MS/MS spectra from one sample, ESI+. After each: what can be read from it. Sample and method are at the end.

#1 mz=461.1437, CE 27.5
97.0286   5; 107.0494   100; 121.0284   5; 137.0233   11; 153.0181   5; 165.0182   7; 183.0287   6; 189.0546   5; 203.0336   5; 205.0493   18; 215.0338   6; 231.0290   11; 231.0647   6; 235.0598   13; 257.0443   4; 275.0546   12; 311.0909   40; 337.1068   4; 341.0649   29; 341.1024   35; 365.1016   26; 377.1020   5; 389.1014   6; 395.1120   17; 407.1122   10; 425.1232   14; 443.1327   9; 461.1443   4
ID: Ion C23H25O10+, likely [M+H]+ of C23H24O10; structure open.
Peak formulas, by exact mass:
  461.1443 C23H25O10+ precursor
  443.1327 C23H23O9+ loss of H2O
  425.1232 C23H21O8+ loss of 2 H2O
  407.1122 C23H19O7+ loss of 3 H2O
  395.1120 C22H19O7+ loss of CH6O3
  389.1014 C23H17O6+ loss of H8O4
  377.1020 C22H17O6+ loss of CH8O4
  365.1016 C21H17O6+ loss of C2H8O4
  341.1024 C19H17O6+
  341.0649 C18H13O7+
  311.0909 C18H15O5+
  275.0546 C14H11O6+
  257.0443 C14H9O5+
  235.0598 C12H11O5+
  231.0647 C13H11O4+
  231.0290 C12H7O5+
  215.0338 C12H7O4+
  205.0493 C11H9O4+
  203.0336 C11H7O4+
  189.0546 C11H9O3+
  183.0287 C8H7O5+
  165.0182 C8H5O4+
  153.0181 C7H5O4+
  137.0233 C7H5O3+
  121.0284 C7H5O2+
  107.0494 C7H7O+
  97.0286 C5H5O2+

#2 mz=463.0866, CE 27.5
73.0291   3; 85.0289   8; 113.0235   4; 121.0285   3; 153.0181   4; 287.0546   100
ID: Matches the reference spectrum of Kaempferol 3-glucuronide. Formula C21H18O12, ion [M+H]+, structure O=C(O)C1OC(Oc2c(-c3ccc(O)cc3)oc3cc(O)cc(O)c3c2=O)C(O)C(O)C1O. Isomers are not excluded.
Peak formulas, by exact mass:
  287.0546 C15H11O6+
  153.0181 C7H5O4+
  121.0285 C7H5O2+
  113.0235 C5H5O3+
  85.0289 C4H5O2+
  73.0291 C3H5O2+

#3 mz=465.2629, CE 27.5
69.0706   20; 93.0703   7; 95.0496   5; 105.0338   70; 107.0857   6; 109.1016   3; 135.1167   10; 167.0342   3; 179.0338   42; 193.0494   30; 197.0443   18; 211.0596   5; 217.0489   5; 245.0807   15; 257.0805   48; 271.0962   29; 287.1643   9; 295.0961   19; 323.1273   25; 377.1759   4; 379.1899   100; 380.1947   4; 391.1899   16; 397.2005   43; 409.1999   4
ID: The ion is C29H37O5+.
Peak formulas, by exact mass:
  397.2005 C24H29O5+ loss of C5H8
  391.1899 C25H27O4+ loss of C4H10O
  379.1899 C24H27O4+ loss of C5H10O
  377.1759 C24H25O4+ loss of C5H12O
  323.1273 C20H19O4+
  295.0961 C18H15O4+
  287.1643 C18H23O3+
  271.0962 C16H15O4+
  257.0805 C15H13O4+
  245.0807 C14H13O4+
  217.0489 C12H9O4+
  211.0596 C10H11O5+
  197.0443 C9H9O5+
  193.0494 C10H9O4+
  179.0338 C9H7O4+
  135.1167 C10H15+
  107.0857 C8H11+
  105.0338 C7H5O+
  95.0496 C6H7O+
  93.0703 C7H9+
  69.0706 C5H9+

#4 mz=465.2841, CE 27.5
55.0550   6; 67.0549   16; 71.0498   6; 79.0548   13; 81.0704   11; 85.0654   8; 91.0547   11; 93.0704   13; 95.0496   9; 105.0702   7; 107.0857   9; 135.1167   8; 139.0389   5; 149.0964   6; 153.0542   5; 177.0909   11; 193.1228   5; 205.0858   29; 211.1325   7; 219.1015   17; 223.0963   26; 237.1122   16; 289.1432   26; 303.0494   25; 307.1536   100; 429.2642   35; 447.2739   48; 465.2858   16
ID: The ion is C26H41O7+.
Peak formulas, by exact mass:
  465.2858 C26H41O7+ precursor
  447.2739 C26H39O6+ loss of H2O
  429.2642 C26H37O5+ loss of 2 H2O
  307.1536 C17H23O5+
  289.1432 C17H21O4+
  237.1122 C13H17O4+
  223.0963 C12H15O4+
  219.1015 C13H15O3+
  211.1325 C12H19O3+
  205.0858 C12H13O3+
  193.1228 C12H17O2+
  177.0909 C11H13O2+
  153.0542 C8H9O3+
  149.0964 C10H13O+
  139.0389 C7H7O3+
  135.1167 C10H15+
  107.0857 C8H11+
  105.0702 C8H9+
  95.0496 C6H7O+
  93.0704 C7H9+
  91.0547 C7H7+
  85.0654 C5H9O+
  81.0704 C6H9+
  79.0548 C6H7+
  71.0498 C4H7O+
  67.0549 C5H7+
  55.0550 C4H7+

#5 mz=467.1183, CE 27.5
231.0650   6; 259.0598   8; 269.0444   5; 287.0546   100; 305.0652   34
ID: Ion C21H23O12+, likely [M+H]+ of C21H22O12; structure open.
Peak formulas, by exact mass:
  305.0652 C15H13O7+
  287.0546 C15H11O6+
  269.0444 C15H9O5+
  259.0598 C14H11O5+
  231.0650 C13H11O4+

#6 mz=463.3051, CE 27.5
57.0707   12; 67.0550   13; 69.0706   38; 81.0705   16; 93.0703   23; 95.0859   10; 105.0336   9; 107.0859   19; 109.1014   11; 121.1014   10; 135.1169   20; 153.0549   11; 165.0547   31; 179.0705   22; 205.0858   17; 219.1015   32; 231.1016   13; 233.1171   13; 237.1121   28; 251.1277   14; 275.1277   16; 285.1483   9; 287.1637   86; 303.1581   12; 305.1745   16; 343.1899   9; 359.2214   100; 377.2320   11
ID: The ion is C27H43O6+.
Peak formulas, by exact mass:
  377.2320 C22H33O5+ loss of C5H10O
  359.2214 C22H31O4+
  305.1745 C18H25O4+
  287.1637 C18H23O3+
  275.1277 C16H19O4+
  251.1277 C14H19O4+
  237.1121 C13H17O4+
  233.1171 C14H17O3+
  231.1016 C14H15O3+
  219.1015 C13H15O3+
  205.0858 C12H13O3+
  179.0705 C10H11O3+
  165.0547 C9H9O3+
  153.0549 C8H9O3+
  135.1169 C10H15+
  121.1014 C9H13+
  109.1014 C8H13+
  107.0859 C8H11+
  105.0336 C7H5O+
  95.0859 C7H11+
  93.0703 C7H9+
  81.0705 C6H9+
  69.0706 C5H9+
  67.0550 C5H7+
  57.0707 C4H9+

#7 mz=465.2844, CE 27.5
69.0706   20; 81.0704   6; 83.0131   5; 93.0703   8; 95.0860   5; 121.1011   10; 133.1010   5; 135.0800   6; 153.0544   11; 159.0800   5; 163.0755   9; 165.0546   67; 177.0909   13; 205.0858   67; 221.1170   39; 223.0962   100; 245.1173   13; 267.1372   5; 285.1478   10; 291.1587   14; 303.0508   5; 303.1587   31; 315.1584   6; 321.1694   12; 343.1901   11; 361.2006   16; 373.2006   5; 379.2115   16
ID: The ion is C26H41O7+.
Peak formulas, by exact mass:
  379.2115 C21H31O6+ loss of C5H10O
  361.2006 C21H29O5+
  321.1694 C18H25O5+
  303.1587 C18H23O4+
  291.1587 C17H23O4+
  245.1173 C15H17O3+
  223.0962 C12H15O4+
  221.1170 C13H17O3+
  205.0858 C12H13O3+
  177.0909 C11H13O2+
  165.0546 C9H9O3+
  163.0755 C10H11O2+
  159.0800 C11H11O+
  153.0544 C8H9O3+
  135.0800 C9H11O+
  133.1010 C10H13+
  121.1011 C9H13+
  95.0860 C7H11+
  93.0703 C7H9+
  83.0131 C4H3O2+
  81.0704 C6H9+
  69.0706 C5H9+

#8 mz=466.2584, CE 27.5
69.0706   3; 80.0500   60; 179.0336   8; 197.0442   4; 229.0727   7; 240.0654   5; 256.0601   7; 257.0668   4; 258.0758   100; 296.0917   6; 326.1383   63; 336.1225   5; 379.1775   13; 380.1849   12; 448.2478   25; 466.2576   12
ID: The ion is C28H36NO5+.
Peak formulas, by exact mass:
  466.2576 C28H36NO5+ precursor
  448.2478 C28H34NO4+ loss of H2O
  380.1849 C23H26NO4+ loss of C5H10O
  379.1775 C23H25NO4+•
  336.1225 C20H18NO4+
  326.1383 C19H20NO4+
  296.0917 C17H14NO4+
  258.0758 C14H12NO4+
  256.0601 C14H10NO4+
  240.0654 C14H10NO3+
  179.0336 C9H7O4+
  80.0500 C5H6N+

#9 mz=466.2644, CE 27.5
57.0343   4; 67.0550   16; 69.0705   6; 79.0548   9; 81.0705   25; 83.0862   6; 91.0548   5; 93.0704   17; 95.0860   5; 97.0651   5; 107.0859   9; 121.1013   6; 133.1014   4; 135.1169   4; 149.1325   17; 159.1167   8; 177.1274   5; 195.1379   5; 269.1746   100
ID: Ion C21H40NO10+, likely [M+NH4]+ of C21H36O10; structure open.
Peak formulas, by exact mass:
  269.1746 C15H25O4+
  195.1379 C12H19O2+
  177.1274 C12H17O+
  159.1167 C12H15+
  149.1325 C11H17+
  135.1169 C10H15+
  121.1013 C9H13+
  107.0859 C8H11+
  97.0651 C6H9O+
  95.0860 C7H11+
  93.0704 C7H9+
  91.0548 C7H7+
  83.0862 C6H11+
  81.0705 C6H9+
  79.0548 C6H7+
  69.0705 C5H9+
  67.0550 C5H7+
  57.0343 C3H5O+

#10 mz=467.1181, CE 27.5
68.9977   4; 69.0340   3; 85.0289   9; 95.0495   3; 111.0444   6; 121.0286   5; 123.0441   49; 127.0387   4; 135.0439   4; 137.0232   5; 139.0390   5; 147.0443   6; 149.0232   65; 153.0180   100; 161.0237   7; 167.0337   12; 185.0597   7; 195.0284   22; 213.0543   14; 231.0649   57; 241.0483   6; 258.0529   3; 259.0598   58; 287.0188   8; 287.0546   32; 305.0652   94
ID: Taxifolin 7-glucoside, O=C1c2c(O)cc(OC3OC(CO)C(O)C(O)C3O)cc2OC(c2ccc(O)c(O)c2)C1O or a close isomer (C21H22O12, [M+H]+). Likely class: Flavonoids.
Ranked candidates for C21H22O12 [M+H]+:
  Taxifolin 7-glucoside, O=C1c2c(O)cc(OC3OC(CO)C(O)C(O)C3O)cc2OC(c2ccc(O)c(O)c2)C1O 9%
  Taxifolin-3-glucoside, O=C1c2c(O)cc(O)cc2OC(c2ccc(O)c(O)c2)C1OC1OC(CO)C(O)C(O)C1O 5%
  O=C1c2c(O)cc(O)cc2OC(c2ccc(O)c(OC3OC(CO)C(O)C(O)C3O)c2)C1O 4%
  other 82%
Peak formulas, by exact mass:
  305.0652 C15H13O7+
  287.0546 C15H11O6+
  259.0598 C14H11O5+
  231.0649 C13H11O4+
  213.0543 C13H9O3+
  195.0284 C9H7O5+
  185.0597 C12H9O2+
  167.0337 C8H7O4+
  161.0237 C9H5O3+
  153.0180 C7H5O4+
  149.0232 C8H5O3+
  147.0443 C9H7O2+
  139.0390 C7H7O3+
  137.0232 C7H5O3+
  127.0387 C6H7O3+
  123.0441 C7H7O2+
  121.0286 C7H5O2+
  111.0444 C6H7O2+
  85.0289 C4H5O2+

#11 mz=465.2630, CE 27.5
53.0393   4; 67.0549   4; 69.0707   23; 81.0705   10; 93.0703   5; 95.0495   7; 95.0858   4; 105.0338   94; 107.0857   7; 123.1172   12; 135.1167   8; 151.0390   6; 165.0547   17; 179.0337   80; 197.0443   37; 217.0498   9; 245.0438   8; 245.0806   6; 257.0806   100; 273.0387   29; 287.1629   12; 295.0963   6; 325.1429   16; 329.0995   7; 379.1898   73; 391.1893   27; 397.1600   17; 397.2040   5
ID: The ion is C29H37O5+.
Peak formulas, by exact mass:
  391.1893 C25H27O4+ loss of C4H10O
  379.1898 C24H27O4+ loss of C5H10O
  325.1429 C20H21O4+
  295.0963 C18H15O4+
  257.0806 C15H13O4+
  245.0806 C14H13O4+
  245.0438 C13H9O5+
  217.0498 C12H9O4+
  197.0443 C9H9O5+
  179.0337 C9H7O4+
  165.0547 C9H9O3+
  151.0390 C8H7O3+
  135.1167 C10H15+
  123.1172 C9H15+
  107.0857 C8H11+
  105.0338 C7H5O+
  95.0858 C7H11+
  95.0495 C6H7O+
  93.0703 C7H9+
  81.0705 C6H9+
  69.0707 C5H9+
  67.0549 C5H7+
  53.0393 C4H5+

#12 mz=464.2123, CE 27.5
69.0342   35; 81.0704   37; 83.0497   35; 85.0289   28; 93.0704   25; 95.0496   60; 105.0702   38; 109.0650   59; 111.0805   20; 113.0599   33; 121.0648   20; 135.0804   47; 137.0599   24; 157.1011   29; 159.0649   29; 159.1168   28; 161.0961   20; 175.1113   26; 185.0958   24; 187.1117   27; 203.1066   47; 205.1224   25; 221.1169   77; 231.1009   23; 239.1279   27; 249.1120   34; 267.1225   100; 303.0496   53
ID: Best ion formula, uncertain: C20H34NO11+.
Peak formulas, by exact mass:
  267.1225 C14H19O5+
  249.1120 C14H17O4+
  239.1279 C13H19O4+
  231.1009 C14H15O3+
  221.1169 C13H17O3+
  205.1224 C13H17O2+
  203.1066 C13H15O2+
  187.1117 C13H15O+
  185.0958 C13H13O+
  175.1113 C12H15O+
  161.0961 C11H13O+
  159.1168 C12H15+
  159.0649 C7H11O4+
  157.1011 C12H13+
  137.0599 C8H9O2+
  135.0804 C9H11O+
  121.0648 C8H9O+
  113.0599 C6H9O2+
  111.0805 C7H11O+
  109.0650 C7H9O+
  105.0702 C8H9+
  95.0496 C6H7O+
  93.0704 C7H9+
  85.0289 C4H5O2+
  83.0497 C5H7O+
  81.0704 C6H9+
  69.0342 C4H5O+

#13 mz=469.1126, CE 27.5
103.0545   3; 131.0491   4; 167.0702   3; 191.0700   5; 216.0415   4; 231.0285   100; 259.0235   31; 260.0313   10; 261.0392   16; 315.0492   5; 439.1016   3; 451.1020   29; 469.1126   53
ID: The ion is C24H21O10+.
Peak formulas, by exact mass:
  469.1126 C24H21O10+ precursor
  451.1020 C24H19O9+ loss of H2O
  315.0492 C16H11O7+
  261.0392 C13H9O6+
  260.0313 C13H8O6+•
  259.0235 C13H7O6+
  231.0285 C12H7O5+
  191.0700 C11H11O3+

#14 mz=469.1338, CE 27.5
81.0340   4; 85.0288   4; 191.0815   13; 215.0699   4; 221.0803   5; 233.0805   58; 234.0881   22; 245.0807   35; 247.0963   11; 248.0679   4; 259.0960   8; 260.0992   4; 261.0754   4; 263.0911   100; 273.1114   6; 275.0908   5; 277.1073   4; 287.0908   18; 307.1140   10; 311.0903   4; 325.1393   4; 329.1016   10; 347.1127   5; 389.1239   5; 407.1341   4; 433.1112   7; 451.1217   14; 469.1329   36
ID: Ion C21H25O12+, likely [M+H]+ of C21H24O12; structure open.
Ranked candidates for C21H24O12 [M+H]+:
  CC(C)c1cc(=O)c2c(O)cc(O)c(C3OC(COC(=O)CC(=O)O)C(O)C(O)C3O)c2o1 (in silico) 13%
  other 87%
Peak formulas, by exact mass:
  469.1329 C21H25O12+ precursor
  407.1341 C20H23O9+ loss of CH2O3
  389.1239 C20H21O8+ loss of CH4O4
  347.1127 C18H19O7+
  329.1016 C18H17O6+
  287.0908 C16H15O5+
  277.1073 C15H17O5+
  275.0908 C15H15O5+
  273.1114 C16H17O4+
  263.0911 C14H15O5+
  261.0754 C14H13O5+
  259.0960 C15H15O4+
  247.0963 C14H15O4+
  245.0807 C14H13O4+
  234.0881 C13H14O4+•
  233.0805 C13H13O4+
  221.0803 C12H13O4+
  215.0699 C13H11O3+
  85.0288 C4H5O2+

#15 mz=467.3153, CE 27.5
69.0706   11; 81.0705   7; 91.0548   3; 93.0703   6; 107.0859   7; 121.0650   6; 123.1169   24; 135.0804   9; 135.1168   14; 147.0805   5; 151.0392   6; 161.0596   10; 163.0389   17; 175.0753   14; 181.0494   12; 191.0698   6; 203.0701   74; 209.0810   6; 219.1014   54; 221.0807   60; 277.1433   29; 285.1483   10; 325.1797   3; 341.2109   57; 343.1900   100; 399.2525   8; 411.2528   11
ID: Ion C30H43O4+, likely [M+H]+ of C30H42O4; structure open.
Peak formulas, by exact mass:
  411.2528 C26H35O4+ loss of C4H8
  399.2525 C25H35O4+ loss of C5H8
  343.1900 C21H27O4+
  341.2109 C22H29O3+
  285.1483 C18H21O3+
  277.1433 C16H21O4+
  221.0807 C12H13O4+
  219.1014 C13H15O3+
  209.0810 C11H13O4+
  203.0701 C12H11O3+
  191.0698 C11H11O3+
  181.0494 C9H9O4+
  175.0753 C11H11O2+
  163.0389 C9H7O3+
  161.0596 C10H9O2+
  151.0392 C8H7O3+
  147.0805 C10H11O+
  135.1168 C10H15+
  135.0804 C9H11O+
  123.1169 C9H15+
  121.0650 C8H9O+
  107.0859 C8H11+
  93.0703 C7H9+
  81.0705 C6H9+
  69.0706 C5H9+

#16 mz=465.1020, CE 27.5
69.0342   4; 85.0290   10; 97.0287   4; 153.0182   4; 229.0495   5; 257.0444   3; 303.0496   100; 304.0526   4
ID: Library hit: Hyperoside; C21H20O12; [M+H]+; O=c1c(OC2OC(CO)C(O)C(O)C2O)c(-c2ccc(O)c(O)c2)oc2cc(O)cc(O)c12. Could also be Isoquercitroside (O=c1c(OC2OC(C(O)CO)C(O)C2O)c(-c2ccc(O)c(O)c2)oc2cc(O)cc(O)c12).
Peak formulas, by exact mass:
  303.0496 C15H11O7+
  257.0444 C14H9O5+
  229.0495 C13H9O4+
  153.0182 C7H5O4+
  97.0287 C5H5O2+
  85.0290 C4H5O2+
  69.0342 C4H5O+

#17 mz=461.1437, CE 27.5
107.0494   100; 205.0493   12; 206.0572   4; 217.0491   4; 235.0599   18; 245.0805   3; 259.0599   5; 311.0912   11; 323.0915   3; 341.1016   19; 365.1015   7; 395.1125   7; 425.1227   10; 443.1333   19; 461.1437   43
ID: The ion is C23H25O10+.
Peak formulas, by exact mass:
  461.1437 C23H25O10+ precursor
  443.1333 C23H23O9+ loss of H2O
  425.1227 C23H21O8+ loss of 2 H2O
  395.1125 C22H19O7+ loss of CH6O3
  365.1015 C21H17O6+ loss of C2H8O4
  341.1016 C19H17O6+
  311.0912 C18H15O5+
  259.0599 C14H11O5+
  235.0599 C12H11O5+
  205.0493 C11H9O4+
  107.0494 C7H7O+

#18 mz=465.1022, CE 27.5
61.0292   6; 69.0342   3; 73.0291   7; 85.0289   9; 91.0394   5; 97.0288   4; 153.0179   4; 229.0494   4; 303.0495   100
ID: Putatively Hyperoside (C21H20O12, [M+H]+): O=c1c(OC2OC(CO)C(O)C(O)C2O)c(-c2ccc(O)c(O)c2)oc2cc(O)cc(O)c12 Ambiguous: Isoquercitroside (O=c1c(OC2OC(C(O)CO)C(O)C2O)c(-c2ccc(O)c(O)c2)oc2cc(O)cc(O)c12) fits too.
Peak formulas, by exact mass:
  303.0495 C15H11O7+
  229.0494 C13H9O4+
  153.0179 C7H5O4+
  97.0288 C5H5O2+
  91.0394 C3H7O3+
  85.0289 C4H5O2+
  73.0291 C3H5O2+
  69.0342 C4H5O+
  61.0292 C2H5O2+

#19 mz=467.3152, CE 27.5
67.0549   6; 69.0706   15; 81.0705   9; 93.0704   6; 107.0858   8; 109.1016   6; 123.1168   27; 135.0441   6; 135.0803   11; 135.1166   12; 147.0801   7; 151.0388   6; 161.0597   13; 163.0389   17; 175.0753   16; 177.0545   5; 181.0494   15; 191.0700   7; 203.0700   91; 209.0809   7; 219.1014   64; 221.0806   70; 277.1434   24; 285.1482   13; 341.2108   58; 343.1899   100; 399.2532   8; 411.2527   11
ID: Ion C30H43O4+, likely [M+H]+ of C30H42O4; structure open.
Peak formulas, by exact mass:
  411.2527 C26H35O4+ loss of C4H8
  399.2532 C25H35O4+ loss of C5H8
  343.1899 C21H27O4+
  341.2108 C22H29O3+
  285.1482 C18H21O3+
  277.1434 C16H21O4+
  221.0806 C12H13O4+
  219.1014 C13H15O3+
  209.0809 C11H13O4+
  203.0700 C12H11O3+
  191.0700 C11H11O3+
  181.0494 C9H9O4+
  177.0545 C10H9O3+
  175.0753 C11H11O2+
  163.0389 C9H7O3+
  161.0597 C10H9O2+
  151.0388 C8H7O3+
  147.0801 C10H11O+
  135.1166 C10H15+
  135.0803 C9H11O+
  135.0441 C8H7O2+
  123.1168 C9H15+
  109.1016 C8H13+
  107.0858 C8H11+
  93.0704 C7H9+
  81.0705 C6H9+
  69.0706 C5H9+
  67.0549 C5H7+

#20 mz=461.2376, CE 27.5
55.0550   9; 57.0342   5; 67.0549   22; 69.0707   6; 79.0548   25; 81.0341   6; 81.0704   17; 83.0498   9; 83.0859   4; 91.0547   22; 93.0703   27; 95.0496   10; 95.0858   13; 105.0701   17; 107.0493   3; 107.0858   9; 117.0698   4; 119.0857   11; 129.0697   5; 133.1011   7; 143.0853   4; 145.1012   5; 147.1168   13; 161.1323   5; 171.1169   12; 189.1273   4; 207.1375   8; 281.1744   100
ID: Ion C22H37O10+, likely [M+H]+ of C22H36O10; structure open.
Peak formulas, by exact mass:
  281.1744 C16H25O4+
  207.1375 C13H19O2+
  189.1273 C13H17O+
  171.1169 C13H15+
  161.1323 C12H17+
  147.1168 C11H15+
  145.1012 C11H13+
  143.0853 C11H11+
  133.1011 C10H13+
  129.0697 C10H9+
  119.0857 C9H11+
  117.0698 C9H9+
  107.0858 C8H11+
  105.0701 C8H9+
  95.0858 C7H11+
  95.0496 C6H7O+
  93.0703 C7H9+
  91.0547 C7H7+
  83.0859 C6H11+
  83.0498 C5H7O+
  81.0704 C6H9+
  81.0341 C5H5O+
  79.0548 C6H7+
  69.0707 C5H9+
  67.0549 C5H7+
  57.0342 C3H5O+
  55.0550 C4H7+

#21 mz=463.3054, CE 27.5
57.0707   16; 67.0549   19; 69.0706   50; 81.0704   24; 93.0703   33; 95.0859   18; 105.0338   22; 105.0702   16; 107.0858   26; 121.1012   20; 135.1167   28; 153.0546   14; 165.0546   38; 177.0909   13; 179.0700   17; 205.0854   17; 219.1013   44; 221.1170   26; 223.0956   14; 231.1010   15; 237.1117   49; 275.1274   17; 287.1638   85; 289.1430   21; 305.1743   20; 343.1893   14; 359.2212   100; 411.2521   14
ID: Ion C27H43O6+, likely [M+H]+ of C27H42O6; structure open.
Peak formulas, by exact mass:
  411.2521 C26H35O4+ loss of CH8O2
  359.2212 C22H31O4+
  305.1743 C18H25O4+
  289.1430 C17H21O4+
  287.1638 C18H23O3+
  275.1274 C16H19O4+
  237.1117 C13H17O4+
  231.1010 C14H15O3+
  221.1170 C13H17O3+
  219.1013 C13H15O3+
  205.0854 C12H13O3+
  179.0700 C10H11O3+
  177.0909 C11H13O2+
  165.0546 C9H9O3+
  153.0546 C8H9O3+
  135.1167 C10H15+
  121.1012 C9H13+
  107.0858 C8H11+
  105.0702 C8H9+
  105.0338 C7H5O+
  95.0859 C7H11+
  93.0703 C7H9+
  81.0704 C6H9+
  69.0706 C5H9+
  67.0549 C5H7+
  57.0707 C4H9+

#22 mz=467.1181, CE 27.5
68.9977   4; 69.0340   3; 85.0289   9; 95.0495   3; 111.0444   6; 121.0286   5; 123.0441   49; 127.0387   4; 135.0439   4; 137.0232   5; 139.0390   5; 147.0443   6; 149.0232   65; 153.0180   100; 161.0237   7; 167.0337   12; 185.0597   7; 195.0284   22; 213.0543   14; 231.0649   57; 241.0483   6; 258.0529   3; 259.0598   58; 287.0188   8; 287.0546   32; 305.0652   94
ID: Taxifolin 7-glucoside, O=C1c2c(O)cc(OC3OC(CO)C(O)C(O)C3O)cc2OC(c2ccc(O)c(O)c2)C1O or a close isomer (C21H22O12, [M+H]+).
Ranked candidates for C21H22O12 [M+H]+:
  Taxifolin 7-glucoside, O=C1c2c(O)cc(OC3OC(CO)C(O)C(O)C3O)cc2OC(c2ccc(O)c(O)c2)C1O 9%
  Taxifolin-3-glucoside, O=C1c2c(O)cc(O)cc2OC(c2ccc(O)c(O)c2)C1OC1OC(CO)C(O)C(O)C1O 5%
  O=C1c2c(O)cc(O)cc2OC(c2ccc(O)c(OC3OC(CO)C(O)C(O)C3O)c2)C1O 4%
  other 82%
Peak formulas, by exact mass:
  305.0652 C15H13O7+
  287.0546 C15H11O6+
  259.0598 C14H11O5+
  231.0649 C13H11O4+
  213.0543 C13H9O3+
  195.0284 C9H7O5+
  185.0597 C12H9O2+
  167.0337 C8H7O4+
  161.0237 C9H5O3+
  153.0180 C7H5O4+
  149.0232 C8H5O3+
  147.0443 C9H7O2+
  139.0390 C7H7O3+
  137.0232 C7H5O3+
  127.0387 C6H7O3+
  123.0441 C7H7O2+
  121.0286 C7H5O2+
  111.0444 C6H7O2+
  85.0289 C4H5O2+

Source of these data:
Species named by the depositors: Hypericum longistylum
Acquired on: Q Exactive
Dataset: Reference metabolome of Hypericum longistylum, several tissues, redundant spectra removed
